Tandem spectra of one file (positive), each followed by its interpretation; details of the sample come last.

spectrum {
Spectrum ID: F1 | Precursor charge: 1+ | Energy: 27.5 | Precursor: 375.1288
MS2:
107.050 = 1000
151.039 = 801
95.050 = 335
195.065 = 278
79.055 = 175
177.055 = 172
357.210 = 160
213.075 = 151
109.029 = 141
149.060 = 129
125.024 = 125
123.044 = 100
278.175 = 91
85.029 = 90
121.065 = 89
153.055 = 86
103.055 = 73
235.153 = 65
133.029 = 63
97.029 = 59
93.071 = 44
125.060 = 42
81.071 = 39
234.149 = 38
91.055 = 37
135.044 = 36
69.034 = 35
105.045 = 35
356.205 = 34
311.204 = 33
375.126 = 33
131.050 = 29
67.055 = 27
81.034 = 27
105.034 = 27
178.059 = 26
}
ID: Level 3: related to the [M+H]+ ion of 8-Epi-kingsidic acid, CC1OC(=O)CC2C(C(=O)O)=COC(OC3OC(CO)C(O)C(O)C3O)C12, with -O (-15.9949 Da). Formula C16H22O10, [M+H]+. The link is tentative. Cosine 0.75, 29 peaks.
Peak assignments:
  375.126 precursor
  213.075 C10H13O5+
  195.065 C10H11O4+
  177.055 C10H9O3+
  153.055 C8H9O3+
  151.039 C8H7O3+
  149.060 C9H9O2+
  135.044 C8H7O2+
  131.050 C9H7O+
  125.060 C7H9O2+
  125.024 C6H5O3+
  123.044 C7H7O2+
  121.065 C8H9O+
  109.029 C6H5O2+
  107.050 C7H7O+
  105.034 C7H5O+
  103.055 C8H7+
  97.029 C5H5O2+
  95.050 C6H7O+
  93.071 C7H9+
  91.055 C7H7+
  85.029 C4H5O2+
  81.071 C6H9+
  81.034 C5H5O+
  79.055 C6H7+
  69.034 C4H5O+
  67.055 C5H7+

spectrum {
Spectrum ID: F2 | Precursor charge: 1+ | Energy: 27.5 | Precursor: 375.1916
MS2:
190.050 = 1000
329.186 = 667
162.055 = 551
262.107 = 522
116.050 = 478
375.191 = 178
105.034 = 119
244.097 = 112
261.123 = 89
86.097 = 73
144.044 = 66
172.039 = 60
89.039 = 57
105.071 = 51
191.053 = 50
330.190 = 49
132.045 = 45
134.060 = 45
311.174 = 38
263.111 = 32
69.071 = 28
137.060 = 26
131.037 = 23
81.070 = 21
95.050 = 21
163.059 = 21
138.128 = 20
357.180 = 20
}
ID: Likely formula C20H26N2O5 ([M+H]+, ion C20H27N2O5+). Likely class: Carboxylic acids and derivatives. (p = 1.00).
Peak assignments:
  375.191 precursor
  329.186 C19H25N2O3+ loss of CH2O2
  262.107 C14H16NO4+
  261.123 C14H17N2O3+
  244.097 C14H14NO3+
  190.050 C10H8NO3+
  172.039 C10H6NO2+
  162.055 C9H8NO2+
  144.044 C9H6NO+
  134.060 C8H8NO+
  132.045 C8H6NO+
  116.050 C8H6N+
  105.071 C8H9+
  105.034 C7H5O+
  89.039 C7H5+
  86.097 C5H12N+

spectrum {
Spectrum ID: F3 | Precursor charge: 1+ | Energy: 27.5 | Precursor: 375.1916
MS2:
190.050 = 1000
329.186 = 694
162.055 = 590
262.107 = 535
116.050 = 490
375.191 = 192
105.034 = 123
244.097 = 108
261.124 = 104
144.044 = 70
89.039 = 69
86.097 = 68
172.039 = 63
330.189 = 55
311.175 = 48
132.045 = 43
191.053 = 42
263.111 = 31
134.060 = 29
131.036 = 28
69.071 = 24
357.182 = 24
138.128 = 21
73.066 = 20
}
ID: Likely formula C20H26N2O5 ([M+H]+, ion C20H27N2O5+). (p = 1.00).
Peak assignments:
  375.191 precursor
  329.186 C19H25N2O3+ loss of CH2O2
  311.175 C19H23N2O2+ loss of CH2O2 + H2O
  262.107 C14H16NO4+
  261.124 C14H17N2O3+
  244.097 C14H14NO3+
  190.050 C10H8NO3+
  172.039 C10H6NO2+
  162.055 C9H8NO2+
  144.044 C9H6NO+
  132.045 C8H6NO+
  116.050 C8H6N+
  105.034 C7H5O+
  89.039 C7H5+
  86.097 C5H12N+

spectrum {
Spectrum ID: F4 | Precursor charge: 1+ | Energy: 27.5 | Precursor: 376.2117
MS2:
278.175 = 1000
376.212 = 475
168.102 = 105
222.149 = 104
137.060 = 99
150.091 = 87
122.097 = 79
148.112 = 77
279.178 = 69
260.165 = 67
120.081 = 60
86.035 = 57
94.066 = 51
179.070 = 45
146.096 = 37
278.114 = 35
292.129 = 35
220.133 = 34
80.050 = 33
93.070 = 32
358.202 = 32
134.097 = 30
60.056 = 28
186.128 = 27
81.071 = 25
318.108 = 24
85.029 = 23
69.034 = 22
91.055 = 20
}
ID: Likely formula C21H29NO5 ([M+H]+, ion C21H30NO5+). (p = 0.97).
Peak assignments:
  376.212 precursor
  278.175 C16H24NO3+ loss of C5H6O2
  260.165 C16H22NO2+
  222.149 C13H20NO2+
  179.070 C10H11O3+
  168.102 C9H14NO2+
  150.091 C9H12NO+
  148.112 C10H14N+
  137.060 C8H9O2+
  122.097 C8H12N+
  120.081 C8H10N+
  94.066 C6H8N+

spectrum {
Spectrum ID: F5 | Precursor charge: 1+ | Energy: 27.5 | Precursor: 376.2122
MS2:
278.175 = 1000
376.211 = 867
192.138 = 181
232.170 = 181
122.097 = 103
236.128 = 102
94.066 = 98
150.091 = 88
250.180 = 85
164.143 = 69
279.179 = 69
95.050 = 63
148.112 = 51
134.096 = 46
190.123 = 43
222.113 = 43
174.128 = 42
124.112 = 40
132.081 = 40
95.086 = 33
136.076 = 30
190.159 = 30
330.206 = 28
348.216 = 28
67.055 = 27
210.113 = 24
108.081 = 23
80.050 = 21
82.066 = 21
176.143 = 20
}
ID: Likely formula C21H29NO5 ([M+H]+, ion C21H30NO5+). (p = 0.84).
Peak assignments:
  376.211 precursor
  278.175 C16H24NO3+ loss of C5H6O2
  250.180 C15H24NO2+
  236.128 C13H18NO3+
  232.170 C15H22NO+
  222.113 C12H16NO3+
  192.138 C12H18NO+
  190.123 C12H16NO+
  174.128 C12H16N+
  164.143 C11H18N+
  150.091 C9H12NO+
  148.112 C10H14N+
  134.096 C9H12N+
  132.081 C9H10N+
  124.112 C8H14N+
  122.097 C8H12N+
  95.050 C6H7O+
  94.066 C6H8N+

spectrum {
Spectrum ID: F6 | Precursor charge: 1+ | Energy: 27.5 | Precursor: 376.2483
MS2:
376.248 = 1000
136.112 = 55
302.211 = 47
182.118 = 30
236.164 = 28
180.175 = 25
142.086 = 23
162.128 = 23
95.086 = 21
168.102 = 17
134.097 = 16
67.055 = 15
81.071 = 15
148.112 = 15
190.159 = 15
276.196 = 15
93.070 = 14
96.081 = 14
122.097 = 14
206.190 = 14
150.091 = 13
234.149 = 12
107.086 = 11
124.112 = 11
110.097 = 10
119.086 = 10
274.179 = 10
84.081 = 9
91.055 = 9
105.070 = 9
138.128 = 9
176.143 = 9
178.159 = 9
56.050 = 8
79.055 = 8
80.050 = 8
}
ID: Composition C22H34NO4+; not identified further. (p = 1.00).
Peak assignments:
  376.248 precursor
  302.211 C19H28NO2+ loss of C3H6O2
  276.196 C17H26NO2+
  236.164 C14H22NO2+
  234.149 C14H20NO2+
  206.190 C14H24N+
  190.159 C13H20N+
  182.118 C10H16NO2+
  180.175 C12H22N+
  178.159 C12H20N+
  176.143 C12H18N+
  168.102 C9H14NO2+
  162.128 C11H16N+
  150.091 C9H12NO+
  148.112 C10H14N+
  142.086 C7H12NO2+
  138.128 C9H16N+
  136.112 C9H14N+
  134.097 C9H12N+
  124.112 C8H14N+
  122.097 C8H12N+
  119.086 C9H11+
  110.097 C7H12N+
  107.086 C8H11+
  105.070 C8H9+
  96.081 C6H10N+
  95.086 C7H11+
  93.070 C7H9+
  91.055 C7H7+
  84.081 C5H10N+
  81.071 C6H9+
  80.050 C5H6N+
  79.055 C6H7+
  67.055 C5H7+
  56.050 C3H6N+

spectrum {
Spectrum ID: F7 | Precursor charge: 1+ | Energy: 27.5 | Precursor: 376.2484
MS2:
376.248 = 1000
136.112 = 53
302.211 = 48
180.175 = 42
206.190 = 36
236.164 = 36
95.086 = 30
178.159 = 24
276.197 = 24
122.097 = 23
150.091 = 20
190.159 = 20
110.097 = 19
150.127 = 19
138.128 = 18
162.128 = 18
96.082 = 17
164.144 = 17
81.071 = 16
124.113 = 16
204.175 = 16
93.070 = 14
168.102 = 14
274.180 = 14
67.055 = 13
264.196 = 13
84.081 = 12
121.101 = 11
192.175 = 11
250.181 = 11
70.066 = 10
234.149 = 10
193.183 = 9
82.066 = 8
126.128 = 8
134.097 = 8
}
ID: Likely formula C22H33NO4 ([M+H]+, ion C22H34NO4+). (p = 0.94).
Peak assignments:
  376.248 precursor
  302.211 C19H28NO2+ loss of C3H6O2
  276.197 C17H26NO2+
  274.180 C17H24NO2+
  264.196 C16H26NO2+
  250.181 C15H24NO2+
  236.164 C14H22NO2+
  234.149 C14H20NO2+
  206.190 C14H24N+
  204.175 C14H22N+
  192.175 C13H22N+
  190.159 C13H20N+
  180.175 C12H22N+
  178.159 C12H20N+
  168.102 C9H14NO2+
  164.144 C11H18N+
  162.128 C11H16N+
  150.127 C10H16N+
  150.091 C9H12NO+
  138.128 C9H16N+
  136.112 C9H14N+
  134.097 C9H12N+
  126.128 C8H16N+
  124.113 C8H14N+
  122.097 C8H12N+
  121.101 C9H13+
  110.097 C7H12N+
  96.082 C6H10N+
  95.086 C7H11+
  93.070 C7H9+
  84.081 C5H10N+
  82.066 C5H8N+
  81.071 C6H9+
  70.066 C4H8N+
  67.055 C5H7+

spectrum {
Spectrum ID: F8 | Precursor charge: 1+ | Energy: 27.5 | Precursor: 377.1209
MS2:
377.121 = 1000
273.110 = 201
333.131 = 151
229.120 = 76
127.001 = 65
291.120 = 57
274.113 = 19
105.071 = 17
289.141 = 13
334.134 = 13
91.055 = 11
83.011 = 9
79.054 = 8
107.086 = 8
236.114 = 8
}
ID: Likely formula C17H22O8 ([M+Na]+, ion C17H22NaO8+). (p = 0.97).
Peak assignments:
  377.121 precursor
  333.131 C16H22NaO6+ loss of CO2
  291.120 C14H20NaO5+ loss of C3H2O3
  289.141 C15H22NaO4+ loss of C2O4
  273.110 C14H18NaO4+
  229.120 C13H18NaO2+
  127.001 C3H4NaO4+
  105.071 C8H9+
  91.055 C7H7+
  83.011 C2H4NaO2+

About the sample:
Species named by the depositors: Stemona japonica
Acquired on: Q Exactive
Study: Reference metabolome of Stemona japonica, several tissues, redundant spectra removed
